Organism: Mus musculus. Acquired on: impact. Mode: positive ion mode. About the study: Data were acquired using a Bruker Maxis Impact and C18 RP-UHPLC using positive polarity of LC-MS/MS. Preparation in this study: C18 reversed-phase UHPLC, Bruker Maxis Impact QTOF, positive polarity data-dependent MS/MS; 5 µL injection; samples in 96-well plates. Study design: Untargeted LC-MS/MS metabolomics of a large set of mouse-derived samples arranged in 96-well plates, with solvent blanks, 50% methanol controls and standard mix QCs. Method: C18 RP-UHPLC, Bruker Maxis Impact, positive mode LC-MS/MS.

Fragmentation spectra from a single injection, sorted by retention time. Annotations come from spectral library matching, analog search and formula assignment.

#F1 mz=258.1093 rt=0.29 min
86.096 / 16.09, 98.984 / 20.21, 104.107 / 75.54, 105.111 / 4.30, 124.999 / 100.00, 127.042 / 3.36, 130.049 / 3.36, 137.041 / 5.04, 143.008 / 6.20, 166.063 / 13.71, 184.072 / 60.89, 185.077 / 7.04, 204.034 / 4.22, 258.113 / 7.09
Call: Putatively Glycero-3-phosphocholine (C8H20NO6P, [M+H]+): C[N+](C)(C)CCOP(=O)([O-])OCC(O)CO.
Annotated peaks: 184.072 C5H15NO4P+ phosphocholine head group; 166.063 C5H13NO3P+ from *P(=O)([O-])OCC[N+](C)(C)C; 124.999 C2H6O4P+; 104.107 C5H14NO+ choline; 98.984 H4O4P+; 86.096 C5H12N+

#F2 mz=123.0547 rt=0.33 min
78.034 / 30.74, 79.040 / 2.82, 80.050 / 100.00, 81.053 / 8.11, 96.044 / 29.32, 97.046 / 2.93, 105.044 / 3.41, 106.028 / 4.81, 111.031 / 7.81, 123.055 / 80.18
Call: Best structure, with high confidence: Nicotinamide, NC(=O)c1cccnc1 (C6H6N2O, [M+H]+). Estimated probability 0.91.
Annotated peaks: 123.055 precursor; 106.028 C6H4NO+; 96.044 C5H6NO+; 80.050 C5H6N+; 78.034 C5H4N+
Candidates for C6H6N2O [M+H]+, with the chance of each: Nicotinamide, NC(=O)c1cccnc1: 0.91; not listed: 0.09

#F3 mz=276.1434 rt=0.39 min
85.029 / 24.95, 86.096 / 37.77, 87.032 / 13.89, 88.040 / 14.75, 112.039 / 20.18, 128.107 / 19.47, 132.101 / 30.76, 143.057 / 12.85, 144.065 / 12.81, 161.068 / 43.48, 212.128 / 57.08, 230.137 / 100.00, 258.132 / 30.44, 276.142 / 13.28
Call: The ion is C12H22NO6+. Estimated probability 1.00.
Annotated peaks: 276.142 precursor; 258.132 C12H20NO5+; 230.137 C11H20NO4+; 212.128 C11H18NO3+; 144.065 C6H10NO3+; 132.101 C6H14NO2+; 128.107 C7H14NO+; 112.039 C5H6NO2+; 88.040 C3H6NO2+; 86.096 C5H12N+; 85.029 C4H5O2+

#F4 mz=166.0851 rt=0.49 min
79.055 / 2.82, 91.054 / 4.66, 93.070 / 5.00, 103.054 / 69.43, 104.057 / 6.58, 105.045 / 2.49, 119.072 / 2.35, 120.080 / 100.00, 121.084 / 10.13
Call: [M+H]+ of Phenylalanine (C9H11NO2); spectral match. C(N)(Cc1ccccc1)C(=O)O Regioisomers cannot be ruled out by MS2.
Annotated peaks: 120.080 C8H10N+ phenylalanine immonium; 103.054 C8H7+; 93.070 C7H9+ from *Cc1ccccc1; 91.054 C7H7+ benzyl/tropylium; 79.055 C6H7+ from *c1ccccc1

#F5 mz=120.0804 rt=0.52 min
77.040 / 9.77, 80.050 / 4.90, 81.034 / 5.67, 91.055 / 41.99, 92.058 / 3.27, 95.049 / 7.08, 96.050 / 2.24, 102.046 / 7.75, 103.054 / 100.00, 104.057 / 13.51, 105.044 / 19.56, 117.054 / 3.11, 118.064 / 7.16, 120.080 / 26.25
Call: The ion is C8H10N+. May be an in-source fragment. Estimated probability 1.00.
Annotated peaks: 120.080 precursor; 103.054 C8H7+; 91.055 C7H7+; 80.050 C5H6N+

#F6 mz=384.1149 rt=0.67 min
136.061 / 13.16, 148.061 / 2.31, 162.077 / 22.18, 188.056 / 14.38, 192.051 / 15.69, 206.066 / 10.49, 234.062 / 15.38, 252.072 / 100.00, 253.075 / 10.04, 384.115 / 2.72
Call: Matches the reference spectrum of S-N6-succinyladenosine. Formula C14H17N5O8, ion [M+H]+, structure O=C(O)C(CC(=O)O)Nc1ncnc2c1ncn2C1OC(CO)C(O)C1O. No standard was run, so an isomer is possible.
Annotated peaks: 384.115 precursor; 252.072 C9H10N5O4+ from *n1cnc2c(NC(CC(=O)O)C(=O)O)ncnc21; 162.077 C7H8N5+; 136.061 C5H6N5+ protonated adenine

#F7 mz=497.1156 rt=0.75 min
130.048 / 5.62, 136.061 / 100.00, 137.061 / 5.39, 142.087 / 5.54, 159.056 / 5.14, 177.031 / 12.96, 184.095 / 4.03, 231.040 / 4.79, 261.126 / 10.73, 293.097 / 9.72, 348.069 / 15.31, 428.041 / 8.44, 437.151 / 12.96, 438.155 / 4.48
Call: No annotation.

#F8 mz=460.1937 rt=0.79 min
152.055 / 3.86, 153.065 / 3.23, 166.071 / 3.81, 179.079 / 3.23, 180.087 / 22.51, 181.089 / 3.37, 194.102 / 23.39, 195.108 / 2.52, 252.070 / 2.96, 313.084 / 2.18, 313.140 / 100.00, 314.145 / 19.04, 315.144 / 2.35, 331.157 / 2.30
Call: Best structure, with high confidence: 5-methyltetrahydrofolic acid, CN1c2c(nc(N)[nH]c2=O)NCC1CNc1ccc(C(=O)NC(CCC(=O)O)C(=O)O)cc1 (C20H25N7O6, [M+H]+). Class: Pteridines and derivatives. Estimated probability 0.95.
Candidates for C20H25N7O6 [M+H]+, with the chance of each: 5-methyltetrahydrofolic acid, CN1c2c(nc(N)[nH]c2=O)NCC1CNc1ccc(C(=O)NC(CCC(=O)O)C(=O)O)cc1: 0.95; not listed: 0.05

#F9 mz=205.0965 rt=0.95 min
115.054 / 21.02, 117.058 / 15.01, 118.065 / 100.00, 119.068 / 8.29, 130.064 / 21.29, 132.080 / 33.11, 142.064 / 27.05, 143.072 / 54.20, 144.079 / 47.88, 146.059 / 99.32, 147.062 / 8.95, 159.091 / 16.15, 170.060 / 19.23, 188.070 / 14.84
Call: Putatively Tryptophan (C11H12N2O2, [M+H]+): c1[nH]c2ccccc2c1CC(N)C(=O)O.
Annotated peaks: 188.070 C11H10NO2+; 170.060 C11H8NO+; 159.091 C10H11N2+ tryptophan immonium; 146.059 C9H8NO+; 144.079 C10H10N+; 143.072 C10H9N+•; 142.064 C10H8N+; 132.080 C9H10N+ from *Cc1c[nH]c2ccccc12; 130.064 C9H8N+ indolylmethyl (quinolinium); 118.065 C8H8N+ from *c1c[nH]c2ccccc12; 117.058 C8H7N+•; 115.054 C9H7+

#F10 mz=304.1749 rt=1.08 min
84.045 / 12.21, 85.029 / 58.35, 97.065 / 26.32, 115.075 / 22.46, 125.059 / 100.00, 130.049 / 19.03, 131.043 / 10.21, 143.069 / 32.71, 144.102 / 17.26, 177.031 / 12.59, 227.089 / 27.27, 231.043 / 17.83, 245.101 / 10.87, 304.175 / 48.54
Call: Level 3: CAR 7:1;O2 | C14H25NO6 | [M+H]+. The places of the oxygens and of any double bond are not determined.
Annotated peaks: 304.175 precursor; 245.101 C11H17O6+; 227.089 C11H15O5+; 144.102 C7H14NO2+; 143.069 C7H11O3+; 130.049 C5H8NO3+; 125.059 C7H9O2+; 115.075 C6H11O2+; 97.065 C6H9O+; 85.029 C4H5O2+; 84.045 C4H6NO+

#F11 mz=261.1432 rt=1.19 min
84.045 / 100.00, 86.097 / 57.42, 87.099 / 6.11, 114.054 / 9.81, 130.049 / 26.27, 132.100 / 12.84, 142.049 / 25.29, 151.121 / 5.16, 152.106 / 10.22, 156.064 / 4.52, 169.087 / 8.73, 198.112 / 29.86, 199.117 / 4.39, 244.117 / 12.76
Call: Level 3: C11H20N2O5 | [M+H]+ | gamma-Glutamylleucine or isomer | CC(C)CC(NC(=O)CCC(N)C(=O)O)C(=O)O.
Annotated peaks: 198.112 C10H16NO3+; 152.106 C9H14NO+; 142.049 C6H8NO3+; 130.049 C5H8NO3+; 114.054 C5H8NO2+; 86.097 C5H12N+; 84.045 C4H6NO+

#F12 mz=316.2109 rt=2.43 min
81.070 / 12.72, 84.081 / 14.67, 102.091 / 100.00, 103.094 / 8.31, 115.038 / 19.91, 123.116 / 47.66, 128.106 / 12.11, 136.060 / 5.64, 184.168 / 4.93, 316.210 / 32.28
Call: Likely formula C16H29NO5 ([M+H]+, ion C16H30NO5+). Estimated probability 0.91.
Annotated peaks: 316.210 precursor; 184.168 C11H22NO+; 136.060 C4H10NO4+; 128.106 C7H14NO+; 123.116 C9H15+; 115.038 C5H7O3+; 102.091 C5H12NO+; 84.081 C5H10N+; 81.070 C6H9+
Candidates for C16H29NO5 [M+H]+, with the chance of each: COC(=O)CCC(=O)OCCN1C(C)(C)CC(O)CC1(C)C: 0.11; CC1(C)CC(OC(=O)CCCC(=O)O)CC(C)(C)N1CCO (in silico): 0.03; COC(=O)CCC(=O)OC1CC(C)(C)N(CCO)C(C)(C)C1 (in silico): 0.03; not listed: 0.83

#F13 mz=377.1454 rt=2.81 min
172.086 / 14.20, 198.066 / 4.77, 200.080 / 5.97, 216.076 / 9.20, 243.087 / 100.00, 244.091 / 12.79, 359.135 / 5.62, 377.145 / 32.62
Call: [M+H]+ of Riboflavin (C17H20N4O6); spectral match. Cc1cc2nc3c(=O)[nH]c(=O)nc-3n(CC(O)C(O)C(O)CO)c2cc1C.
Annotated peaks: 377.145 precursor; 359.135 C17H19N4O5+; 200.080 C11H10N3O+; 198.066 C11H8N3O+; 172.086 C10H10N3+

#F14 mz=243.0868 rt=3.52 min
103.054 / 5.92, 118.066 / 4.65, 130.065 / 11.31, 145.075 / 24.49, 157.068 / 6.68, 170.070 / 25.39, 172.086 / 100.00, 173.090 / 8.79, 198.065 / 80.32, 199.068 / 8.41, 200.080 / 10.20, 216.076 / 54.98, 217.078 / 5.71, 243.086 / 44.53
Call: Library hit: lumichrome; C12H10N4O2; [M+H]+; Cc1cc2nc3[nH]c(=O)[nH]c(=O)c3nc2cc1C.
Annotated peaks: 243.086 precursor; 216.076 C11H10N3O2+; 200.080 C11H10N3O+; 198.065 C11H8N3O+; 172.086 C10H10N3+; 170.070 C10H8N3+; 145.075 C9H9N2+; 130.065 C9H8N+; 118.066 C8H8N+; 103.054 C8H7+

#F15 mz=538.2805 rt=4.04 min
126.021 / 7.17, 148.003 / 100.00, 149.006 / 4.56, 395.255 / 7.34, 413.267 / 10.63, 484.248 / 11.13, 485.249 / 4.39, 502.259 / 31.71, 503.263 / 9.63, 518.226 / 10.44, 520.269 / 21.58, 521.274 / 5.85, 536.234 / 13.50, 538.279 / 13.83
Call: Likely formula C26H45NO7S ([M+Na]+, ion C26H45NNaO7S+). Estimated probability 0.99.
Annotated peaks: 538.279 precursor; 520.269 C26H43NNaO6S+; 126.021 C2H8NO3S+
Candidates for C26H45NO7S [M+Na]+, with the chance of each: taurohyocholic acid, CC(CCC(=O)NCCS(=O)(=O)O)C1CCC2C3C(O)C(O)C4CC(O)CCC4(C)C3CCC12C: 0.30; CC(CCC(=O)NCCS(=O)(=O)O)C1CCC2C3C(O)CC4CC(O)CCC4(C)C3C(O)CC12C: 0.04; CC(CCC(=O)NCCS(=O)(=O)O)C1CCC2C3CC(O)C4CC(O)CCC4(C)C3CC(O)C12C: 0.04; not listed: 0.62

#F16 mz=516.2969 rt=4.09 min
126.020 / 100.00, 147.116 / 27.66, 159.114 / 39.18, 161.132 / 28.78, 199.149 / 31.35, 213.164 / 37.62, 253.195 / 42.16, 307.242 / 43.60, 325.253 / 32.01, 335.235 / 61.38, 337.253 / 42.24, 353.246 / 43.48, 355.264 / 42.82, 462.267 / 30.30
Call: Tentative: taurohyocholic acid (C26H45NO7S, [M+H]+), CC(CCC(=O)NCCS(=O)(=O)O)C1CCC2C3C(O)C(O)C4CC(O)CCC4(C)C3CCC12C, or a close isomer.
Annotated peaks: 462.267 C26H40NO4S+; 213.164 C16H21+; 161.132 C12H17+; 147.116 C11H15+; 126.020 C2H8NO3S+

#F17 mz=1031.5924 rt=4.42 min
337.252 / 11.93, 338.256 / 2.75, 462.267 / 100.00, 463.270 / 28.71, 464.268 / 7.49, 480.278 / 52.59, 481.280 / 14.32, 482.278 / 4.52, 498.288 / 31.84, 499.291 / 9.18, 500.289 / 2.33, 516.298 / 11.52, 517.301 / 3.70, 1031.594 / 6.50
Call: The ion is C52H91N2O14S2+. Estimated probability 1.00.
Annotated peaks: 1031.594 precursor; 482.278 C22H44NO8S+

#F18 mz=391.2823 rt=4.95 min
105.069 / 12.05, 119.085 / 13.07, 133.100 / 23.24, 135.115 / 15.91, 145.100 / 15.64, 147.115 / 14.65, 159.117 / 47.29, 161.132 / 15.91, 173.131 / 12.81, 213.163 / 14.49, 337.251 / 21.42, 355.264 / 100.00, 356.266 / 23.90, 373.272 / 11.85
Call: Likely formula C24H38O4 ([M+H]+, ion C24H39O4+). Estimated probability 0.80.
Annotated peaks: 373.272 C24H37O3+; 355.264 C24H35O2+; 337.251 C24H33O+; 213.163 C16H21+; 173.131 C13H17+; 161.132 C12H17+; 159.117 C12H15+; 147.115 C11H15+; 145.100 C11H13+; 133.100 C10H13+; 119.085 C9H11+; 105.069 C8H9+
Candidates for C24H38O4 [M+H]+, with the chance of each: 3beta,6beta-Dihydroxychol-4-en-24-oic Acid, CC(CCC(=O)O)C1CCC2C3CC(O)C4=CC(O)CCC4(C)C3CCC12C: 0.06; 3beta,7beta-Dihydroxychol-5-en-24-oic Acid, CC(CCC(=O)O)C1CCC2C3C(O)C=C4CC(O)CCC4(C)C3CCC12C: 0.06; not listed: 0.88

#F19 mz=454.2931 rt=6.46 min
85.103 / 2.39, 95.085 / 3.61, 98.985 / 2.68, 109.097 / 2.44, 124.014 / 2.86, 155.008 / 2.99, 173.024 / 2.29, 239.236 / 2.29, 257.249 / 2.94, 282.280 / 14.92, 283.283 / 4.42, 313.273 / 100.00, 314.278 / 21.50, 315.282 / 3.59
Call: Fragments are those of a lysophosphatidylethanolamine. Mass fits LPE 16:0, C21H44NO7P, as [M+H]+. Branching and the place of the chain on the backbone are not determined.
Annotated peaks: 313.273 C19H37O3+; 282.280 C18H36NO+

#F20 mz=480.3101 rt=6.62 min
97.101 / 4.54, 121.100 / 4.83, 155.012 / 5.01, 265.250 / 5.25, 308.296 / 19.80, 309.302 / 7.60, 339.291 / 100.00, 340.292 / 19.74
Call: LPE 18:1, C23H46NO7P, [M+H]+; lysophosphatidylethanolamine by its class-specific fragments. The chain is known only by its carbons and double bonds.
Annotated peaks: 308.296 C20H38NO+; 265.250 C18H33O+; 121.100 C9H13+; 97.101 C7H13+

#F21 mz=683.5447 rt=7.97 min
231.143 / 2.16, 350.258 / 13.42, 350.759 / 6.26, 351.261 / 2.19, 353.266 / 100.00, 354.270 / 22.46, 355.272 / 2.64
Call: The ion is C38H76NaO8+. Estimated probability 0.99.

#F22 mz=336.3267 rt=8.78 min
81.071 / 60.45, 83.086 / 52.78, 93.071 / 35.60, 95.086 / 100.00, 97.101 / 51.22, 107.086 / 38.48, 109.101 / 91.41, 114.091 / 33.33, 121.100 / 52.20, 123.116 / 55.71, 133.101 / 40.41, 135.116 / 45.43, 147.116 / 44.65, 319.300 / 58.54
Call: Likely formula C22H41NO ([M+H]+, ion C22H42NO+). Estimated probability 0.94.
Annotated peaks: 319.300 C22H39O+; 147.116 C11H15+; 135.116 C10H15+; 133.101 C10H13+; 123.116 C9H15+; 121.100 C9H13+; 114.091 C6H12NO+; 109.101 C8H13+; 107.086 C8H11+; 97.101 C7H13+; 95.086 C7H11+; 93.071 C7H9+; 83.086 C6H11+; 81.071 C6H9+

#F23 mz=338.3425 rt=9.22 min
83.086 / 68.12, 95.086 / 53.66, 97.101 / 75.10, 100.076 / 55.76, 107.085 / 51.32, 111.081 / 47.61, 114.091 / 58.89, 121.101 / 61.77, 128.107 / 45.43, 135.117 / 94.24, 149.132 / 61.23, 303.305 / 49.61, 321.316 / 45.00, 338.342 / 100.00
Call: [M+H]+ of FA 22:1 amide, C22H43NO; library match, given at the level the spectrum supports.
Annotated peaks: 338.342 precursor; 321.316 C22H41O+; 303.305 C22H39+; 149.132 C11H17+; 135.117 C10H15+; 128.107 C7H14NO+; 121.101 C9H13+; 114.091 C6H12NO+; 111.081 C7H11O+; 107.085 C8H11+; 100.076 C5H10NO+; 97.101 C7H13+; 95.086 C7H11+; 83.086 C6H11+

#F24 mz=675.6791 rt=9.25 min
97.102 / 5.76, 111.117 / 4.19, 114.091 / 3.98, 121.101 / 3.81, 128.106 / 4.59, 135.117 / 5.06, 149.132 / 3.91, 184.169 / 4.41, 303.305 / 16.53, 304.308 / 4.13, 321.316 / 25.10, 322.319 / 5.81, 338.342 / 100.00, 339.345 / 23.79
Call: The ion is C44H87N2O2+. Class: Fatty Acyls. Estimated probability 0.99.
Annotated peaks: 338.342 C22H44NO+; 321.316 C22H41O+; 303.305 C22H39+; 184.169 C11H22NO+; 135.117 C10H15+; 128.106 C7H14NO+; 111.117 C8H15+; 97.102 C7H13+

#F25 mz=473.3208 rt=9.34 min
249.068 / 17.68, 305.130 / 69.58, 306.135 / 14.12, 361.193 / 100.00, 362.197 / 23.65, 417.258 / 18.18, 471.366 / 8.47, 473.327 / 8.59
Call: Likely formula C29H45O3P ([M+H]+, ion C29H46O3P+). Class: Benzene and substituted derivatives. Estimated probability 0.94.
Annotated peaks: 361.193 C21H30O3P+; 305.130 C17H22O3P+
Candidates for C29H45O3P [M+H]+, with the chance of each: CC(C)(C)c1ccc(OP(C)(=O)Oc2ccc(C(C)(C)C)cc2C(C)(C)C)c(C(C)(C)C)c1: 0.25; bis(2,4-ditert-butylphenyl) methyl phosphite, COP(Oc1ccc(C(C)(C)C)cc1C(C)(C)C)Oc1ccc(C(C)(C)C)cc1C(C)(C)C: 0.14; Cc1cc(C(C)(C)C)c(OP(O)Oc2ccc(C(C)(C)C)cc2C(C)(C)C)c(C(C)(C)C)c1: 0.11; not listed: 0.50
